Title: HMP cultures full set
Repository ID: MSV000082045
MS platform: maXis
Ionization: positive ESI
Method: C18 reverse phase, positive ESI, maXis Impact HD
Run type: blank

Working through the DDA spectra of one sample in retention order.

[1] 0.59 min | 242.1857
- m=84.0828 i=3.1
- m=85.0406 i=2.5 [C3H5N2O+]
- m=86.0963 i=6.0 [C5H12N+]
- m=87.0981 i=1.2
- m=112.0758 i=5.7 [C6H10NO+]
- m=113.1082 i=1.7
- m=124.0774 i=1.4
- m=129.1019 i=1.9
- m=141.1030 i=6.1 [C7H13N2O+]
- m=152.1423 i=3.8 [C10H18N+ (C2H6N2O2 lost)]
- m=197.1649 i=9.9 [C11H21N2O+ (CH3NO lost)]
- m=198.1699 i=1.6
- m=225.1587 i=55.9 [C12H21N2O2+ (NH3 lost)]
- m=226.1629 i=10.0
- m=242.1861 i=100.0 [C12H24N3O2+ precursor]
Result: Likely formula C12H23N3O2 ([M+H]+, ion C12H24N3O2+). Confidence 0.74.
Structure candidates for C12H23N3O2 [M+H]+, most likely first: 3-(4-aminobutyl)-6-(2-methylpropyl)piperazine-2,5-dione, CC(C)CC1NC(=O)C(CCCCN)NC1=O 0.40; 3-(4-aminobutyl)-6-[(2S)-butan-2-yl]piperazine-2,5-dione, CCC(C)C1NC(=O)C(CCCCN)NC1=O (in silico) 0.10; other 0.50

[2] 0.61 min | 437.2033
- m=98.0215 i=2.7
- m=100.0728 i=2.6
- m=119.0428 i=4.9
- m=120.0797 i=2.6
- m=136.0742 i=45.6
- m=141.0862 i=3.6
- m=143.1180 i=2.9
- m=154.0950 i=3.4
- m=166.0722 i=3.0
- m=169.0733 i=2.8
- m=171.0715 i=2.7
- m=203.1027 i=100.0 [C8H15N2O4+]
- m=204.1029 i=7.3 [C12H14NO2+]
- m=207.1122 i=20.8 [C11H15N2O2+]
- m=235.1087 i=5.2 [C12H15N2O3+]
- m=253.1074 i=3.0
- m=253.1249 i=3.7
- m=262.1105 i=2.7
- m=313.9277 i=3.0
- m=357.1814 i=3.8
- m=360.0813 i=3.3
- m=366.1642 i=5.5 [C17H24N3O6+ (C3H5NO lost)]
Result: Likely formula C20H28N4O7 ([M+H]+, ion C20H29N4O7+). Confidence 0.90.
Structure candidates for C20H28N4O7 [M+H]+, most likely first: CC(N)C(=O)NC(Cc1ccc(O)cc1)C(=O)N1CCCC1C(=O)NC(CO)C(=O)O (in silico) 0.21; other 0.79

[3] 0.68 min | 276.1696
- m=84.0810 i=19.6 [C5H10N+]
- m=86.0969 i=46.9 [C5H12N+]
- m=91.0534 i=14.3 [C7H7+]
- m=95.0609 i=12.2 [C5H7N2+]
- m=98.0908 i=11.4
- m=120.0800 i=64.9 [C8H10N+]
- m=121.1010 i=12.2 [C9H13+]
- m=128.9471 i=13.9
- m=129.0620 i=22.4
- m=132.1004 i=13.5 [C6H14NO2+]
- m=136.0749 i=38.4 [C8H10NO+]
- m=145.0617 i=11.8
- m=154.0916 i=13.5
- m=173.1274 i=12.7 [C8H17N2O2+]
- m=175.0852 i=31.8 [C10H11N2O+]
- m=187.1084 i=14.7 [C11H13N3+•]
- m=209.1349 i=24.9
- m=213.1097 i=15.5
- m=231.1481 i=13.5 [C14H19N2O+ (CH3NO lost)]
- m=259.1454 i=97.9 [C15H19N2O2+ (NH3 lost)]
- m=260.1486 i=23.3
- m=276.1711 i=100.0 [C15H22N3O2+ precursor]
Result: Ion formula probably C15H22N3O2+. Confidence 0.55.

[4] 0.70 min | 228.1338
- m=84.0813 i=3.2
- m=86.0966 i=16.9 [C5H12N+]
- m=96.0918 i=2.7
- m=113.1065 i=10.3 [C6H13N2+]
- m=116.0684 i=9.4
- m=124.0738 i=4.1
- m=128.9521 i=2.2
- m=130.0637 i=2.5
- m=141.1009 i=33.4 [C7H13N2O+ (C3H5NO2 lost)]
- m=147.0750 i=2.5
- m=152.1033 i=2.4
- m=163.9414 i=3.3
- m=169.0954 i=11.2 [C8H13N2O2+ (C2H5NO lost)]
- m=171.1106 i=2.6
- m=180.0200 i=2.2
- m=185.9866 i=2.4
- m=186.9522 i=4.0
- m=211.1071 i=100.0 [C10H15N2O3+ (NH3 lost)]
- m=212.1103 i=9.9
- m=215.1106 i=3.8
- m=219.0663 i=2.5
- m=228.1306 i=6.1
Result: Likely formula C10H17N3O3 ([M+H]+, ion C10H18N3O3+). Likely class: Carboxylic acids and derivatives. Confidence 0.93.
Structure candidates for C10H17N3O3 [M+H]+, most likely first: CC(C)CC1NC(=O)C(CC(N)=O)NC1=O 0.30; Cordycedipeptide A, CCC(C)C1NC(=O)C(CC(N)=O)NC1=O 0.12; other 0.58

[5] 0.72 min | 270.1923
- m=85.0407 i=1.6
- m=86.0960 i=4.7 [C5H12N+]
- m=97.0396 i=1.1
- m=98.0597 i=14.7 [C5H8NO+]
- m=122.9871 i=1.1
- m=125.0720 i=1.5
- m=138.1265 i=5.5 [C9H16N+]
- m=141.1026 i=3.1 [C7H13N2O+]
- m=148.1176 i=1.0
- m=155.0841 i=1.1
- m=166.1207 i=6.6 [C8H14N4+•]
- m=183.1498 i=16.5 [C10H19N2O+ (C2H5N3O lost)]
- m=184.1504 i=1.3
- m=185.1532 i=1.3
- m=211.1436 i=40.5 [C11H19N2O2+ (CH5N3 lost)]
- m=212.1440 i=5.2
- m=228.1699 i=1.2
- m=244.1627 i=1.0
- m=253.1647 i=6.9 [C12H21N4O2+ (NH3 lost)]
- m=270.1925 i=100.0 [C12H24N5O2+ precursor]
Result: Likely formula C12H23N5O2 ([M+H]+, ion C12H24N5O2+). Likely class: Carboxylic acids and derivatives. Confidence 0.96.
Structure candidates for C12H23N5O2 [M+H]+, most likely first: cyclo(L-Leu-Arg), CC(C)CC1NC(=O)C(CCCNC(=N)N)NC1=O 0.44; CCC(C)C1NC(=O)C(CCCNC(=N)N)NC1=O (in silico) 0.07; other 0.49

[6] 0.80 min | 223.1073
- m=84.0816 i=3.7
- m=86.0972 i=3.6
- m=91.0535 i=2.2
- m=103.0550 i=2.4 [C8H7+]
- m=118.0698 i=2.8
- m=119.0360 i=2.3
- m=120.0804 i=100.0 [C8H10N+ phenylalanine immonium]
- m=120.1090 i=2.5
- m=121.0843 i=8.9
- m=127.0860 i=2.1
- m=131.0487 i=2.6 [C9H7O+ (C2H8N2O2 lost)]
- m=159.0992 i=2.8
- m=159.9692 i=3.1
- m=166.0869 i=78.4 [C9H12NO2+ (C2H3NO lost)]
- m=167.0903 i=2.8
- m=177.1010 i=18.0 [C10H13N2O+ (CH2O2 lost)]
- m=178.1010 i=4.8
- m=182.9846 i=2.9
- m=205.0939 i=4.0
- m=209.1291 i=2.5
- m=218.1503 i=2.2
- m=223.1078 i=3.5 [C11H15N2O3+ precursor]
Result: [M+H]+ of Glycyl-L-phenylalanine (C11H14N2O3); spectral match. NCC(=O)NC(Cc1ccccc1)C(=O)O. (Organic acids and derivatives / Carboxylic acids and derivatives)

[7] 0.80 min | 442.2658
- m=86.0962 i=10.6 [C5H12N+]
- m=133.0575 i=5.1
- m=185.1647 i=3.6
- m=213.0851 i=8.0
- m=213.1590 i=4.5 [C11H21N2O2+]
- m=230.1135 i=100.0 [C9H16N3O4+]
- m=231.1155 i=10.9
Result: Likely formula C20H35N5O6 ([M+H]+, ion C20H36N5O6+). Confidence 0.96.
Structure candidates for C20H35N5O6 [M+H]+, most likely first: CCC(C)C(N)C(=O)NC(C(=O)N1CCCC1C(=O)NC(CC(N)=O)C(=O)O)C(C)C (in silico) 0.10; CC(C)CC(N)C(=O)NC(C(=O)N1CCCC1C(=O)NC(CC(N)=O)C(=O)O)C(C)C (in silico) 0.07; other 0.83

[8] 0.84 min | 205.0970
- m=115.0533 i=2.9 [C9H7+ (C2H6N2O2 lost)]
- m=117.0575 i=2.1
- m=118.0645 i=13.5 [C8H8N+ (C3H5NO2 lost)]
- m=130.0642 i=2.6 [C9H8N+ (C2H5NO2 lost)]
- m=132.0800 i=5.0 [C9H10N+ (C2H3NO2 lost)]
- m=142.0652 i=3.5 [C10H8N+ (CH5NO2 lost)]
- m=143.0725 i=5.2
- m=144.0799 i=9.9 [C10H10N+ (CH3NO2 lost)]
- m=146.0595 i=29.6 [C9H8NO+ (C2H5NO lost)]
- m=147.0629 i=2.4
- m=159.0910 i=7.8 [C10H11N2+ (CH2O2 lost)]
- m=170.0594 i=4.0 [C11H8NO+ (H2O + NH3 lost)]
- m=188.0704 i=100.0 [C11H10NO2+ (NH3 lost)]
- m=189.0733 i=11.5
- m=205.0963 i=5.0 [C11H13N2O2+ precursor]
Result: Level 2: Tryptophan | C11H12N2O2 | [M+H]+ | NC(Cc1c[nH]c2ccccc12)C(=O)O Could also be O=C(O)CNCc1c[nH]c2ccccc12. Class: Indoles and derivatives.

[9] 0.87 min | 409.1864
- m=110.0696 i=4.3
- m=115.0578 i=3.8
- m=118.0639 i=14.6 [C8H8N+]
- m=129.0952 i=2.3
- m=130.0617 i=3.0
- m=132.0800 i=7.4 [C9H10N+]
- m=143.0721 i=4.0
- m=144.0783 i=7.7
- m=146.0586 i=26.6 [C9H8NO+]
- m=147.0588 i=3.0
- m=159.0901 i=4.6 [C10H11N2+]
- m=159.1144 i=2.3
- m=188.0697 i=100.0 [C11H10NO2+]
- m=189.0798 i=9.7
- m=195.1120 i=3.9
- m=205.0966 i=66.8 [C11H13N2O2+]
- m=206.1000 i=9.2
- m=242.2006 i=2.7
- m=249.1581 i=2.4
- m=271.1426 i=3.2
- m=294.1664 i=2.3
- m=377.6885 i=2.7
Result: The ion is C22H25N4O4+. Confidence 1.00.

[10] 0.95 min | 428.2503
- m=86.0952 i=13.1 [C5H12N+]
- m=111.0468 i=3.1
- m=130.0506 i=2.9
- m=130.0876 i=3.1
- m=147.0771 i=16.2 [C5H11N2O3+]
- m=157.1313 i=4.7
- m=182.0930 i=3.1
- m=185.1226 i=2.8
- m=186.1304 i=3.0
- m=191.1046 i=3.3
- m=210.0800 i=3.1
- m=214.0364 i=3.1
- m=215.1208 i=2.8
- m=227.1067 i=4.3 [C15H15O2+]
- m=231.1209 i=3.1
- m=244.1281 i=100.0 [C10H18N3O4+]
- m=245.1326 i=5.6
- m=263.0979 i=2.8
- m=289.0926 i=3.0
- m=362.6642 i=2.9
- m=379.7181 i=3.2
- m=428.2550 i=3.4
Result: Likely formula C19H33N5O6 ([M+H]+, ion C19H34N5O6+). Likely class: Polypeptides. Confidence 0.94.
Structure candidates for C19H33N5O6 [M+H]+, most likely first: CCC(C)C(NC(=O)C(C)N)C(=O)N1CCCC1C(=O)NC(CCC(N)=O)C(=O)O (in silico) 0.14; CC(C)CC(NC(=O)C(C)N)C(=O)N1CCCC1C(=O)NC(CCC(N)=O)C(=O)O (in silico) 0.09; other 0.77

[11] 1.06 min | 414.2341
- m=87.1012 i=2.1
- m=110.0696 i=2.2
- m=130.0488 i=2.9
- m=143.1159 i=5.7
- m=147.0750 i=15.6 [C5H11N2O3+]
- m=148.0770 i=2.2
- m=169.1167 i=2.4
- m=171.1115 i=2.5
- m=178.0588 i=2.3
- m=219.0787 i=2.4
- m=244.0882 i=2.3
- m=244.1295 i=100.0 [C10H18N3O4+]
- m=245.1309 i=17.7
- m=267.1800 i=2.1
- m=268.1614 i=5.6 [C8H22N5O5+]
- m=372.1411 i=2.2
Result: Likely formula C18H31N5O6 ([M+H]+, ion C18H32N5O6+). Likely class: Polypeptides. Confidence 0.96.
Structure candidates for C18H31N5O6 [M+H]+, most likely first: CCC(C)C(NC(=O)CN)C(=O)N1CCCC1C(=O)NC(CCC(N)=O)C(=O)O (in silico) 0.15; CC(C)CC(NC(=O)CN)C(=O)N1CCCC1C(=O)NC(CCC(N)=O)C(=O)O (in silico) 0.06; other 0.79

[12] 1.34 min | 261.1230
- m=96.0421 i=1.3
- m=98.0598 i=2.7 [C5H8NO+]
- m=107.0486 i=18.0 [C7H7O+]
- m=108.0513 i=2.1
- m=110.0702 i=1.5
- m=119.0454 i=1.6 [C3H7N2O3+]
- m=122.0597 i=1.1 [C7H8NO+]
- m=127.0852 i=1.2 [C6H11N2O+]
- m=132.0770 i=2.3
- m=136.0750 i=23.2 [C8H10NO+]
- m=137.0803 i=1.7
- m=147.0454 i=1.7
- m=154.0715 i=8.1
- m=155.0813 i=7.5 [C7H11N2O2+]
- m=188.0650 i=3.1
- m=188.1036 i=2.1
- m=189.0714 i=1.5
- m=197.1322 i=6.1
- m=198.1081 i=1.1
- m=205.0975 i=3.2 [C11H13N2O2+ (C3H4O lost)]
- m=233.1292 i=8.1 [C13H17N2O2+ (CO lost)]
- m=261.1235 i=100.0 [C14H17N2O3+ precursor]
Result: The ion is C14H17N2O3+. Likely class: Carboxylic acids and derivatives. Possibly formed in the source. Confidence 1.00.

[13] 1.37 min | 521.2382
- m=86.0955 i=3.0
- m=91.0541 i=2.7
- m=98.0507 i=2.6
- m=107.0482 i=8.6 [C7H7O+]
- m=120.0811 i=5.3 [C8H10N+]
- m=129.0632 i=2.5
- m=136.0747 i=17.1 [C8H10NO+]
- m=137.0751 i=4.8
- m=143.0757 i=2.5
- m=154.0729 i=9.4
- m=155.0832 i=9.2
- m=169.0477 i=3.2
- m=216.1005 i=2.7
- m=233.1286 i=3.9
- m=257.0646 i=2.5
- m=261.1242 i=100.0 [C14H17N2O3+]
- m=262.1263 i=20.2
- m=263.1364 i=2.8
- m=264.0935 i=3.3
- m=389.6758 i=4.3
- m=450.8618 i=2.7
- m=479.2319 i=2.7
Result: The ion is C28H33N4O6+. Likely class: Carboxylic acids and derivatives. Confidence 1.00.

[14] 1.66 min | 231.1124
- m=102.0551 i=3.7 [C4H8NO2+]
- m=118.0661 i=3.9
- m=130.0649 i=10.7 [C9H8N+ indolylmethyl (quinolinium)]
- m=131.0701 i=2.3
- m=132.0832 i=2.2
- m=141.0676 i=2.4
- m=143.0720 i=21.1 [C10H9N+•]
- m=144.0812 i=5.0 [C10H10N+ (C3H5NO2 lost)]
- m=146.0601 i=4.9 [C9H8NO+ (C4H7NO lost)]
- m=154.0633 i=4.6
- m=156.0787 i=5.7
- m=157.0878 i=5.0
- m=158.0961 i=100.0 [C11H12N+ (C2H3NO2 lost)]
- m=159.0981 i=9.1
- m=167.0715 i=2.6
- m=168.0792 i=10.8 [C12H10N+ (CH5NO2 lost)]
- m=188.0699 i=20.9 [C11H10NO2+ (C2H5N lost)]
- m=214.0863 i=30.4 [C13H12NO2+ (NH3 lost)]
- m=215.0897 i=5.4
- m=231.1117 i=29.5 [C13H15N2O2+ precursor]
Result: Putatively Tetrahydroharman-3-carboxylic acid (C13H14N2O2, [M+H]+): CC1NC(C(=O)O)Cc2c1[nH]c1ccccc21. Compound class: Alkaloids and derivatives > Harmala alkaloids.

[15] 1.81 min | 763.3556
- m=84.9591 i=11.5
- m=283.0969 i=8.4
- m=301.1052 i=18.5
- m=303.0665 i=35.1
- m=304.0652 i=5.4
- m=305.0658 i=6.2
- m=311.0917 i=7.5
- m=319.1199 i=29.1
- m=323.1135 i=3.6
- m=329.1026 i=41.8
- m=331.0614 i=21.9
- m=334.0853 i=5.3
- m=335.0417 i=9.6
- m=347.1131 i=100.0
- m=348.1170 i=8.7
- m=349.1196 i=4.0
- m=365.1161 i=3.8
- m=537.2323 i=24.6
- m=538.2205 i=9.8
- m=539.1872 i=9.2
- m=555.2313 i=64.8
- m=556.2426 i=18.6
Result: No confident match or formula.

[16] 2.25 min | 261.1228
- m=84.0812 i=3.0
- m=86.0600 i=22.1 [C4H8NO+]
- m=87.0647 i=3.7
- m=103.0536 i=2.4
- m=120.0799 i=82.9 [C8H10N+]
- m=121.0820 i=8.3
- m=129.0980 i=2.1
- m=131.0629 i=2.5
- m=148.0760 i=2.0
- m=152.0624 i=2.0
- m=160.1114 i=7.0 [C11H14N+]
- m=170.0681 i=14.1 [C7H10N2O3+•]
- m=170.0972 i=3.8 [C12H12N+ (C2H5NO3 lost)]
- m=171.0705 i=3.3
- m=187.1219 i=11.0 [C12H15N2+ (C2H2O3 lost)]
- m=215.1186 i=33.1 [C13H15N2O+ (CH2O2 lost)]
- m=216.1196 i=4.1
- m=219.1126 i=2.0
- m=233.1284 i=9.2 [C13H17N2O2+ (CO lost)]
- m=236.1601 i=1.9
- m=243.1124 i=4.5 [C14H15N2O2+ (H2O lost)]
- m=261.1229 i=100.0 [C14H17N2O3+ precursor]
Result: The ion is C14H17N2O3+. Likely class: Carboxylic acids and derivatives. Confidence 1.00.

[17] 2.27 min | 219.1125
- m=86.1003 i=2.3
- m=91.0544 i=5.3 [C7H7+]
- m=110.0716 i=3.2
- m=113.0341 i=2.5
- m=120.0802 i=100.0 [C8H10N+ (C4H5NO2 lost)]
- m=121.0835 i=16.8
- m=122.1008 i=2.3
- m=128.0579 i=11.6
- m=130.0689 i=2.7
- m=131.0487 i=2.3
- m=146.0971 i=16.5 [C10H12N+ (C2H3NO2 lost)]
- m=147.1033 i=2.1
- m=174.0849 i=3.4
- m=191.1167 i=17.0 [C11H15N2O+ (CO lost)]
- m=192.1265 i=2.7
- m=219.1126 i=70.0 [C12H15N2O2+ precursor]
Result: Likely formula C12H14N2O2 ([M+H]+, ion C12H15N2O2+). Likely class: Carboxylic acids and derivatives. Confidence 0.96.
Structure candidates for C12H14N2O2 [M+H]+, most likely first: Cyclo(L-Phe-Ala), CC1NC(=O)C(Cc2ccccc2)NC1=O 0.45; other 0.55

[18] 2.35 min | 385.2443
- m=86.0961 i=6.2 [C5H12N+]
- m=127.0860 i=9.5 [C6H11N2O+]
- m=155.0809 i=8.5 [C7H11N2O2+]
- m=169.1338 i=2.9
- m=171.1125 i=3.0
- m=215.1387 i=100.0 [C10H19N2O3+]
- m=216.1414 i=10.7
- m=268.1665 i=3.9
- m=272.1602 i=34.0 [C12H22N3O4+]
- m=273.1649 i=4.5
- m=339.2390 i=2.7
- m=385.2443 i=11.3 [C18H33N4O5+ precursor]
Result: Likely formula C18H32N4O5 ([M+H]+, ion C18H33N4O5+). Likely class: Polypeptides. Confidence 0.99.
Structure candidates for C18H32N4O5 [M+H]+, most likely first: CCC(C)C(N)C(=O)NCC(=O)N1CCCC1C(=O)NC(C(=O)O)C(C)C (in silico) 0.11; CC(C)CC(N)C(=O)NCC(=O)N1CCCC1C(=O)NC(C(=O)O)C(C)C (in silico) 0.11; other 0.78

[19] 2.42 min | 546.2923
- m=86.0968 i=16.8 [C5H12N+]
- m=116.0685 i=19.2
- m=136.0749 i=48.7 [C8H10NO+]
- m=143.1169 i=10.7 [C7H15N2O+]
- m=171.1130 i=7.4 [C8H15N2O2+]
- m=183.1479 i=22.3 [C10H19N2O+]
- m=189.1235 i=8.0 [C8H17N2O3+]
- m=211.1445 i=18.8 [C11H19N2O2+]
- m=233.1289 i=42.6 [C13H17N2O2+]
- m=235.1409 i=9.6
- m=261.1238 i=90.4 [C14H17N2O3+]
- m=262.1268 i=7.3
- m=268.1665 i=20.6
- m=279.1334 i=14.7 [C14H19N2O4+]
- m=286.1761 i=91.4 [C13H24N3O4+]
- m=287.1763 i=12.4 [C17H23N2O2+]
- m=359.1949 i=13.3 [C20H27N2O4+]
- m=360.1918 i=7.5 [C19H26N3O4+]
- m=376.1866 i=100.0 [C19H26N3O5+]
- m=377.1859 i=15.9
- m=431.2300 i=9.0
- m=546.2931 i=12.0 [C27H40N5O7+ precursor]
Result: Likely formula C27H39N5O7 ([M+H]+, ion C27H40N5O7+). Likely class: Polypeptides. Confidence 0.95.

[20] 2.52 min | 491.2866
- m=136.0753 i=18.1 [C8H10NO+]
- m=229.1544 i=100.0 [C11H21N2O3+]
- m=230.1578 i=9.9
- m=235.1444 i=10.3 [C13H19N2O2+]
- m=263.1385 i=5.1 [C14H19N2O3+]
Result: The ion is C25H39N4O6+. Likely class: Carboxylic acids and derivatives. Confidence 0.99.
